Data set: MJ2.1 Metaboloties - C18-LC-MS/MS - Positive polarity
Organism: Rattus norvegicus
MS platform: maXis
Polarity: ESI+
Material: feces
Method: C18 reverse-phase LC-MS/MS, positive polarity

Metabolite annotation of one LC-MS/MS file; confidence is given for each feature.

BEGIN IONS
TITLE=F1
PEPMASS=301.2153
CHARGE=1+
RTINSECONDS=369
57.0703 3 C4H9+
67.0546 5 C5H7+
69.0703 4 C5H9+
81.0700 15 C6H9+
93.0692 3 C7H9+
95.0854 4 C7H11+
105.0695 4 C8H9+
109.1012 59 C8H13+
121.0930 3
121.1014 5 C9H13+
123.1167 64 C9H15+
133.1011 23 C10H13+
135.1165 8 C10H15+
145.1009 6 C11H13+
147.1168 20 C11H15+
159.1163 4 C12H15+
173.1324 5 C13H17+
179.1064 5 C11H15O2+
185.1327 6 C14H17+
193.1222 14 C12H17O2+
199.1483 20 C15H19+
217.1224 7 C14H17O2+ (C6H12 lost)
254.2847 12
255.2093 27
255.2866 4
266.7858 4
301.2155 100 C20H29O2+ precursor
END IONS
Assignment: Ion formula C20H29O2+; adduct and structure open. Class: Prenol lipids. (p = 1.00)

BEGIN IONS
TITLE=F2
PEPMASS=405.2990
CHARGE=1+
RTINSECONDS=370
81.0698 20 C6H9+
95.0856 11 C7H11+
105.0698 39 C8H9+
107.0854 19 C8H11+
109.1010 11 C8H13+
115.0754 21 C6H11O2+
119.0849 16 C9H11+
121.1012 19 C9H13+
131.0854 9 C10H11+
133.1009 25 C10H13+
135.1167 20 C10H15+
145.1009 20 C11H13+
147.1169 27 C11H15+
159.1167 58 C12H15+
161.1326 27 C12H17+
171.1172 8 C13H15+
173.1330 23 C13H17+
175.1481 9 C13H19+
185.1320 12 C14H17+
191.1427 9 C13H19O+
199.1484 24 C15H19+
213.1639 8 C16H21+
319.2417 11 C24H31+ (CH10O4 lost)
327.2664 8
337.2516 34
355.2634 25 C24H35O2+ (CH6O2 lost)
369.2791 100 C25H37O2+ (2 H2O lost)
387.2892 55 C25H39O3+ (H2O lost)
END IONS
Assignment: Level 3: C25H40O4 | [M+H]+ | COC(=O)CCC(C)C1CCC2C3CC(=O)C4CC(O)CCC4(C)C3CCC12C or isomer

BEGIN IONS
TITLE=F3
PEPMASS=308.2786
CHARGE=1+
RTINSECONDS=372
56.9792 6
57.0703 12 C4H9+
71.0858 13 C5H11+
72.9036 7
85.1014 12 C6H13+
89.0595 100
93.9656 8
107.0705 7 C4H11O3+
116.8508 6
119.8951 6
133.0862 14
151.0962 43 C6H15O4+
244.1302 7
291.2500 14
END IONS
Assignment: Ion C16H38NO4+, likely [M+NH4]+ of C16H34O4; structure open. (p = 0.95).
Structure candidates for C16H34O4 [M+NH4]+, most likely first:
- 2-[2-(2-decoxyethoxy)ethoxy]ethanol, CCCCCCCCCCOCCOCCOCCO 0.49
- 2-[2-[2-(8-methylnonoxy)ethoxy]ethoxy]ethanol, CC(C)CCCCCCCOCCOCCOCCO 0.14
- 2-[2-[2-(3-methylnonoxy)ethoxy]ethoxy]ethanol, CCCCCCC(C)CCOCCOCCOCCO 0.06
- 2-[2-[2-(7-methylnonoxy)ethoxy]ethoxy]ethanol, CCC(C)CCCCCCOCCOCCOCCO 0.04
- none of these 0.27

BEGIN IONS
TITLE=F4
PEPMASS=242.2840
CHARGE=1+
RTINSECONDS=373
57.0703 35 C4H9+
71.0858 33 C5H11+
85.1013 20 C6H13+
115.9792 2
131.9743 6
149.9853 3
159.9693 8
177.9797 9
242.2841 100 C16H36N+ precursor
END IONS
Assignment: Ion formula C16H36N+; adduct and structure open. (p = 1.00)

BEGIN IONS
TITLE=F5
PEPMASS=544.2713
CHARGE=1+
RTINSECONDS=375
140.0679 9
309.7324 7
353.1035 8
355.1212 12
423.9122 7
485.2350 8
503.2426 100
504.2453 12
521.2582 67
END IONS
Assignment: Unknown.

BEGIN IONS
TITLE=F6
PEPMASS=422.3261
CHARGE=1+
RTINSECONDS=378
81.0699 5 C6H9+
95.0854 7 C7H11+
107.0855 8 C8H11+
109.1012 8 C8H13+
135.1166 5 C10H15+
145.1011 32 C11H13+
147.1170 7 C11H15+
149.1324 14 C11H17+
159.1167 6 C12H15+
187.1482 5 C14H19+
199.1479 10 C15H19+
201.1633 8 C15H21+
213.1638 10 C16H21+
215.1796 15 C16H23+
227.1790 7 C17H23+
245.1538 6
309.2569 100 C23H33+
310.2603 11
319.2411 9 C24H31+
337.2521 33 C24H33O+ (CH11NO3 lost)
355.2633 82 C24H35O2+ (CH9NO2 lost)
356.2656 9
369.2788 26 C25H37O2+ (2 H2O + NH3 lost)
373.2737 60 C24H37O3+ (CH7NO lost)
374.2760 7
387.2902 7 C25H39O3+ (H2O + NH3 lost)
405.2995 43 C25H41O4+ (NH3 lost)
406.3036 7
END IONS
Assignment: Ion formula C25H44NO4+; adduct and structure open. (p = 1.00)

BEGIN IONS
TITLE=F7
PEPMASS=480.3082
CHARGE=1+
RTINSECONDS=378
62.0604 20 C2H8NO+
69.0703 6 C5H9+
80.0699 4
81.0700 11 C6H9+
83.0857 7 C6H11+
95.0854 11 C7H11+
109.1007 6 C8H13+
121.1019 6 C9H13+
133.9505 4
148.9807 5
149.1324 8 C11H17+
155.0099 5 C3H8O5P+
165.0909 30 C10H13O2+
167.8327 5
200.8631 4
303.7374 5
308.2923 5
339.2896 100 C21H39O3+
END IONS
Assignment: Level 3: LPE 18:1 | C23H46NO7P | [M+H]+. Double-bond position and branching are not determined.

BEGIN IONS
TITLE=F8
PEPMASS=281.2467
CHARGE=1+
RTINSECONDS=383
55.0547 52 C4H7+
57.0704 32 C4H9+
67.0546 34 C5H7+
69.0702 91 C5H9+
81.0701 58 C6H9+
83.0857 100 C6H11+
91.0542 8 C7H7+
93.0700 20 C7H9+
95.0855 58 C7H11+
97.1012 96 C7H13+
107.0855 14 C8H11+
109.1012 48 C8H13+
111.1168 37 C8H15+
119.0854 25 C9H11+
121.1012 21 C9H13+
123.1168 15 C9H15+
133.1012 28 C10H13+
135.1166 28 C10H15+
147.1168 26 C11H15+
149.1323 13 C11H17+
151.1117 8 C10H15O+
151.1484 8 C11H19+
161.1329 25
163.1481 12 C12H19+
175.1478 8
245.2261 36 C18H29+ (2 H2O lost)
263.2363 44 C18H31O+ (H2O lost)
281.2467 25 C18H33O2+ precursor
END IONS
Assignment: Ion formula C18H33O2+; adduct and structure open. (p = 1.00)

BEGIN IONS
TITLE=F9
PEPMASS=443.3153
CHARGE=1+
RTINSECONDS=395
69.0703 7 C5H9+
71.0859 4 C5H11+
81.0701 7 C6H9+
83.0859 6 C6H11+
95.0854 8 C7H11+
97.1011 4 C7H13+
109.1012 8 C8H13+
121.1012 4 C9H13+
123.1172 6 C9H15+
149.0961 52 C10H13O+
165.0916 25 C10H13O2+
171.1164 4 C13H15+
197.0967 4 C14H13O+
199.1486 4 C15H19+
213.1283 5 C15H17O+
231.1383 5 C15H19O2+
232.9280 5
243.1385 5 C16H19O2+
245.1173 13 C15H17O3+
259.1331 16 C16H19O3+
263.1288 6 C15H19O4+
271.1328 6 C17H19O3+
277.1429 35 C16H21O4+
289.1427 16 C17H21O4+
331.1903 12 C20H27O4+
407.2951 4 C28H39O2+ (2 H2O lost)
425.2995 5
443.3164 100 C28H43O4+ precursor
END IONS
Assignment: Ion formula C28H43O4+; adduct and structure open. (p = 0.95)

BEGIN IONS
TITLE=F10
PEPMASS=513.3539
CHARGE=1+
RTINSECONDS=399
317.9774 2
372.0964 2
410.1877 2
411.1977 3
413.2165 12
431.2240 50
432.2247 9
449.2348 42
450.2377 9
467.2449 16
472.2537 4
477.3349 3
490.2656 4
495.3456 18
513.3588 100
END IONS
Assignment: Unassigned.

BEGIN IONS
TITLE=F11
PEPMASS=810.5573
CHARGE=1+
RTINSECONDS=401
57.0703 15 C4H9+
71.0857 32 C5H11+
85.1013 24 C6H13+
87.0441 30 C4H7O2+
89.0597 100 C4H9O2+
121.0648 5 C8H9O+
131.0701 11 C6H11O3+
133.0857 67 C6H13O3+
147.0805 7 C10H11O+
165.0911 4 C10H13O2+
175.0965 6 C8H15O4+
177.1117 17 C8H17O4+
221.1385 4 C10H21O5+
247.2053 24 C17H27O+
291.2312 27 C19H31O2+
447.3460 6
END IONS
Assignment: Ion C41H80NO14+, likely [M+NH4]+ of C41H76O14; structure open. (p = 0.93).
Structure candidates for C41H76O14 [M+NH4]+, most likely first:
- CCCCCCCCCc1ccc(OCCOCCOCCOCCOCCOCCOCCOCCOCCOCCOCCOCCOCCO)cc1 0.46
- CCCCCCC(C)(C)c1ccc(OCCOCCOCCOCCOCCOCCOCCOCCOCCOCCOCCOCCOCCO)cc1 0.07
- CCC(C)CCC(CC)c1ccc(OCCOCCOCCOCCOCCOCCOCCOCCOCCOCCOCCOCCOCCO)cc1 0.05
- CCCCCC(C)(CC)c1ccc(OCCOCCOCCOCCOCCOCCOCCOCCOCCOCCOCCOCCOCCO)cc1 0.04
- none of these 0.38

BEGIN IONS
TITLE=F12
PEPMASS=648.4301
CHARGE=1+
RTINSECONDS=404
57.0703 5 C4H9+
71.0859 21 C5H11+
85.1012 10 C6H13+
87.0441 40 C4H7O2+
89.0598 24 C4H9O2+
94.9370 4
103.0389 100 C4H7O3+
131.0703 24 C6H11O3+
133.0858 8 C6H13O3+
147.0649 18 C6H11O4+
163.1106 4
175.0973 5 C8H15O4+
193.9519 5
209.9297 4
247.2061 17 C17H27O+
291.2316 8 C19H31O2+
403.2481 5
410.2520 5
472.4187 4
END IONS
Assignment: Ion C33H62NO11+, likely [M+NH4]+ of C33H58O11; structure open. (p = 0.96).
Structure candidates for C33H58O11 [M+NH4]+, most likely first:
- CCCCCCCCCc1ccc(OCCOCCOCCOCCOCCOCCOCCOCCOCC(=O)O)cc1 (in silico) 0.11
- CCC(C)CCC(CC)c1ccc(OCCOCCOCCOCCOCCOCCOCCOCCOCC(=O)O)cc1 0.05
- none of these 0.84

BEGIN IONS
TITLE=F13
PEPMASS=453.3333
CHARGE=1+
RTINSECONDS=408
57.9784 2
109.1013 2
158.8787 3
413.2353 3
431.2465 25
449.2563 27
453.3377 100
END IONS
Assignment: Unassigned.

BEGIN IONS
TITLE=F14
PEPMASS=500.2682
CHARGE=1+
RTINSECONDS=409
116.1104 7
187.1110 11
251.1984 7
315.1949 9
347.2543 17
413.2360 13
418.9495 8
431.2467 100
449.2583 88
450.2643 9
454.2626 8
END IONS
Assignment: Unassigned.

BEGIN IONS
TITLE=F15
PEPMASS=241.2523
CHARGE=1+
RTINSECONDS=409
55.0547 33 C4H7+
57.0704 40 C4H9+
65.8991 6
69.0702 100 C5H9+
71.0856 22 C5H11+
75.0660 5
83.0854 68 C6H11+
85.1010 10 C6H13+
97.1011 85 C7H13+
111.1166 31 C8H15+
131.9741 11
149.9845 9
159.9694 25
177.9794 45
END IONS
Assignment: Ion formula C16H33O+; adduct and structure open. (p = 1.00)

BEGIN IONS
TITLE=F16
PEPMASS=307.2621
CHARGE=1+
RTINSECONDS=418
57.0703 5 C4H9+
69.0701 4 C5H9+
83.0859 5 C6H11+
95.0856 4 C7H11+
135.0803 9 C9H11O+
149.0961 11 C10H13O+
153.0908 5 C9H13O2+
159.1174 4 C12H15+
177.1275 9 C12H17O+
289.2517 100 C20H33O+ (H2O lost)
290.2541 5
307.2627 44 C20H35O2+ precursor
END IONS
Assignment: Ion C20H35O2+, likely [M+H]+ of C20H34O2; structure open. (p = 0.85)

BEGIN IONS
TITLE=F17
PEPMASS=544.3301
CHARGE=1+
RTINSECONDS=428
151.0754 100 C9H11O2+
152.0788 5
177.0909 4 C11H13O2+
191.1065 70 C12H15O2+
192.1113 6
205.1228 17 C13H17O2+
429.3361 58
430.3447 6
507.4057 4
END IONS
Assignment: Ion C28H50NO7S+, likely [M+NH4]+ of C28H46O7S; structure open. (p = 0.98).
Structure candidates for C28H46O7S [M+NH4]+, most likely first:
- Cc1c(OS(=O)(=O)O)cc2c(c1C)OC(C)(CCCC(C)CCCC(C)CCCC(C)C(=O)O)CC2 (in silico) 0.20
- Cc1c(OS(=O)(=O)O)cc2c(c1C)OC(C)(CCCCC(C)CCC(C)CCCC(C)C(=O)O)CC2 0.03
- none of these 0.77

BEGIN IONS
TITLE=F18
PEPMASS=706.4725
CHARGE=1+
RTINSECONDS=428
71.0858 22 C5H11+
73.0286 100 C3H5O2+
85.1013 20 C6H13+
87.0436 7 C4H7O2+
89.0596 28 C4H9O2+
133.0858 9 C6H13O3+
159.8259 5
247.2040 10
291.2322 8 C19H31O2+
311.0123 5
313.3784 6
354.0529 5
706.4727 7 C36H68NO12+ precursor
END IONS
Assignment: Ion C36H68NO12+, likely [M+NH4]+ of C36H64O12; structure open. (p = 0.91).
Structure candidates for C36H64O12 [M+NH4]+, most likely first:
- CCCCCCCCCc1ccc(OCCOCCOCCOCCOCCOCCOCCOCCOCCOCCOC=O)cc1 (in silico) 0.15
- CCCCCCCCCc1ccc(OCCOCCOCCOCCOCCOCCOCCOCCOCCOCC(=O)OC)cc1 0.08
- CCCCCCCCCc1ccc(OCCOCCOCCOCCOCCOCCOCCOCCOCCOCCC(=O)O)cc1 0.07
- none of these 0.70

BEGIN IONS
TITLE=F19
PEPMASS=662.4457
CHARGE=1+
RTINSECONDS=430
57.0703 12 C4H9+
71.0859 26 C5H11+
73.0287 100 C3H5O2+
85.1011 8 C6H13+
89.0595 15 C4H9O2+
121.0651 7 C8H9O+
133.0858 13 C6H13O3+
236.2713 6
247.2065 15 C17H27O+
256.2615 6
291.2305 13 C19H31O2+
525.3975 6 C27H57O9+
END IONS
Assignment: Ion C34H64NO11+, likely [M+NH4]+ of C34H60O11; structure open. (p = 0.91).
Structure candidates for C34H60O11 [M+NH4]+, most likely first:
- CCCCCCCCCc1ccc(OCCOCCOCCOCCOCCOCCOCCOCCOCCOC=O)cc1 (in silico) 0.14
- CCCCCCCCCc1ccc(OCCOCCOCCOCCOCCOCCOCCOCCOCCC(=O)O)cc1 0.13
- CCCCCCCCCc1ccc(OCCOCCOCCOCCOCCOCCOCCOCCOCC(=O)OC)cc1 0.05
- none of these 0.68

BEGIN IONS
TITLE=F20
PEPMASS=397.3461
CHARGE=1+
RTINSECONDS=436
57.0703 7 C4H9+
69.0700 7 C5H9+
81.0699 8 C6H9+
95.0857 36 C7H11+
97.0648 9 C6H9O+
107.0857 7 C8H11+
109.1010 27 C8H13+
111.0806 28 C7H11O+
119.0849 38 C9H11+
121.1010 23 C9H13+
123.1167 10 C9H15+
133.1009 11 C10H13+
135.1164 21 C10H15+
137.0961 7 C9H13O+
145.1013 6 C11H13+
147.1168 12 C11H15+
157.1011 6 C12H13+
159.1163 7 C12H15+
161.1325 7 C12H17+
171.1165 33 C13H15+
173.1326 10 C13H17+
175.1482 6 C13H19+
211.1478 8 C16H19+
267.2096 9 C20H27+
289.2519 19 C20H33O+
327.2669 7 C23H35O+ (C5H10 lost)
379.3362 48 C28H43+ (H2O lost)
397.3478 100 C28H45O+ precursor
END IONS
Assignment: Ion formula C28H45O+; adduct and structure open. (p = 1.00)

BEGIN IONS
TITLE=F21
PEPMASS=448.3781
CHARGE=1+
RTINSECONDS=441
57.0704 9 C4H9+
69.0702 10 C5H9+
71.0860 8 C5H11+
81.0701 31 C6H9+
83.0855 9 C6H11+
93.0699 20 C7H9+
95.0855 42 C7H11+
107.0854 30 C8H11+
109.1014 39 C8H13+
119.0855 17 C9H11+
121.1014 42 C9H13+
123.1170 18 C9H15+
133.0647 20 C9H9O+
133.1010 21 C10H13+
135.1167 24 C10H15+
147.1170 19 C11H15+
161.0963 25 C11H13O+
219.2103 47 C16H27+
265.1947 9
273.2215 21 C19H29O+
283.2058 33
301.2143 8
367.3358 17 C27H43+ (CH7NO3 lost)
377.3210 21 C28H41+ (H9NO3 lost)
395.3295 40 C28H43O+ (2 H2O + NH3 lost)
413.3422 100 C28H45O2+ (H2O + NH3 lost)
414.3454 18
431.3513 20 C28H47O3+ (NH3 lost)
END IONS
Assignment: Ion formula C28H50NO3+; adduct and structure open. (p = 1.00)

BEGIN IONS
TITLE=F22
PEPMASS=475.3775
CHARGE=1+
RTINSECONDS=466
57.0703 8 C4H9+
67.0547 4 C5H7+
81.0700 23 C6H9+
93.0698 6 C7H9+
95.0857 15 C7H11+
97.1012 5 C7H13+
107.0858 10 C8H11+
109.1013 38 C8H13+
121.1011 6 C9H13+
123.1169 100 C9H15+
124.1202 4
133.1014 6 C10H13+
135.1171 9 C10H15+
147.1170 6 C11H15+
149.1325 14 C11H17+
151.1120 10 C10H15O+
169.1226 7 C10H17O2+
175.1481 5 C13H19+
251.0467 26
291.2316 7 C19H31O2+
307.1088 18
363.1726 32
419.2357 7
439.3565 6 C30H47O2+ (2 H2O lost)
END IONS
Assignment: Ion formula C30H51O4+; adduct and structure open. (p = 0.98)
